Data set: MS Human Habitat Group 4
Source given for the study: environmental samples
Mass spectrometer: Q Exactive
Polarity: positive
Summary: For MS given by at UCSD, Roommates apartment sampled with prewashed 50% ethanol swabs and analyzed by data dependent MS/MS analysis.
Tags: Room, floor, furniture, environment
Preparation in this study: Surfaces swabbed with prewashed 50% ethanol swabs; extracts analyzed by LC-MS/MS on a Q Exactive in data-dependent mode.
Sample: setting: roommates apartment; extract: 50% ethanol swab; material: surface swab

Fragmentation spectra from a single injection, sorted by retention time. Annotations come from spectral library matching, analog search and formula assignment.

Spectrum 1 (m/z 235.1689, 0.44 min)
# +++, 25-100%
235.1691 [C15H23O2+ precursor]
# ++, 5-25%
88.0228 / 179.1072 [C11H15O2+ loss of C4H8]
# +, 0-5%
89.0855 / 119.0868 / 119.8462 / 131.0086 / 193.1012
Call: Composition C15H23O2+; not identified further.
Chance of each structure for C15H22O2 [M+H]+: 6-methoxy-2,2,4,4,7-pentamethyl-3H-chromene, COc1cc2c(cc1C)OC(C)(C)CC2(C)C 0.13; something else 0.87

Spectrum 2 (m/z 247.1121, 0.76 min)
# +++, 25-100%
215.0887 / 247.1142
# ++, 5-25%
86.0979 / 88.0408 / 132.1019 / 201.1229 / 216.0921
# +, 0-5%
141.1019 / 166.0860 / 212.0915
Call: Unassigned.

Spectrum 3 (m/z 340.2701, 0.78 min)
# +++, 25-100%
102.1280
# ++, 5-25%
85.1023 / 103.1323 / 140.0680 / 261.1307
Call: Unassigned.

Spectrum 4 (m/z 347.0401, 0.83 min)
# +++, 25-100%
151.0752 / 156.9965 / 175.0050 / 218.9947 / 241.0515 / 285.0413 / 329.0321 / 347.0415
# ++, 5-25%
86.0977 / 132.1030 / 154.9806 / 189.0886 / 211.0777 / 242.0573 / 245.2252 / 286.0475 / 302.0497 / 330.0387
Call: Not annotated.

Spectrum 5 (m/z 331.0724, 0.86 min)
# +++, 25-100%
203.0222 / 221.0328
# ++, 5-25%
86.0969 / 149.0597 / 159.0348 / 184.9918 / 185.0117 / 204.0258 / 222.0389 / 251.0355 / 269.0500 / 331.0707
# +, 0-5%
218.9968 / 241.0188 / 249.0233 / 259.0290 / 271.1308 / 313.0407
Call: No confident match or formula.

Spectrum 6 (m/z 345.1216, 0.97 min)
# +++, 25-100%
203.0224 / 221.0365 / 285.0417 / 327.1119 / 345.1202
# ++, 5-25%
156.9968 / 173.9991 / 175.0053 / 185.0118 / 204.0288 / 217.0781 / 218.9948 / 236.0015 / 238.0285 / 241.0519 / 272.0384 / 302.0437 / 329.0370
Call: No annotation.

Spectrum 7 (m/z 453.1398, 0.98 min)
# +++, 25-100%
123.0441 [C7H7O2+] / 139.0388 [C7H7O3+] / 291.0858 [C15H15O6+ loss of C6H10O5]
# ++, 5-25%
140.0432 / 140.0696 / 147.0458 / 165.0568
# +, 0-5%
151.0401 [C8H7O3+] / 273.0785 / 292.0942
Call: [M+H]+, C21H24O11, OCC1OC(OC2Cc3c(O)cc(O)cc3OC2c2ccc(O)c(O)c2)C(O)C(O)C1O, Catechin 3-O-glucose [level 2] No standard was run, so an isomer is possible.

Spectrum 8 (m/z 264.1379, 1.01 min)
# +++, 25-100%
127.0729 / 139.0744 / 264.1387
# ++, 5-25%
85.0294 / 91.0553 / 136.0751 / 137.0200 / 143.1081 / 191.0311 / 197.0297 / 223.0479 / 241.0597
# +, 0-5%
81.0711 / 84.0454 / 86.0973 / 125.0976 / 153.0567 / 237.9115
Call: Unknown.

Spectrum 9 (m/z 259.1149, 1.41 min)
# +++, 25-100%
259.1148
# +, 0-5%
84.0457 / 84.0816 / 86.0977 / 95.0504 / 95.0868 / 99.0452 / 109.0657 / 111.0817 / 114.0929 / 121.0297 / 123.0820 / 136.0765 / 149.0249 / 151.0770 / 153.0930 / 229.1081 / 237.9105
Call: Not annotated.

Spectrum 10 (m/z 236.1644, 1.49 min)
# +++, 25-100%
91.0546 [C7H7+ loss of C7H15NO2] / 236.1641 [C14H22NO2+ precursor]
# ++, 5-25%
92.0580 / 101.0601 [C5H9O2+ loss of C9H13N] / 144.1018 [C7H14NO2+ loss of C7H8] / 213.9223
# +, 0-5%
87.0445 [C4H7O2+ loss of C10H15N] / 136.1122 [C9H14N+ loss of C5H8O2] / 145.1067 / 183.9147 / 190.0524 / 190.1225 [C12H16NO+ loss of C2H6O]
Call: Composition C14H22NO2+; not identified further.
Chance of each structure for C14H22NO2 [M]+: C[N+](C)(CCCCC(=O)O)Cc1ccccc1 (in silico) 0.17; something else 0.83

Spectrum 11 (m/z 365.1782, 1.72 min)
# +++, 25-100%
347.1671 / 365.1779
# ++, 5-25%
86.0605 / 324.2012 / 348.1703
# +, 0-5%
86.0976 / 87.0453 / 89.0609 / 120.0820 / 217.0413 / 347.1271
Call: Unassigned.

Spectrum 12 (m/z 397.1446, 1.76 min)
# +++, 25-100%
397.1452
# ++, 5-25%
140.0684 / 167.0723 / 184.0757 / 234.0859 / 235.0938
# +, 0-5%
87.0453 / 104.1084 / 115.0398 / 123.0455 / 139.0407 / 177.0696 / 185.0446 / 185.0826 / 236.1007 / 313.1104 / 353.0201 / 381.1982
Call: No confident match or formula.
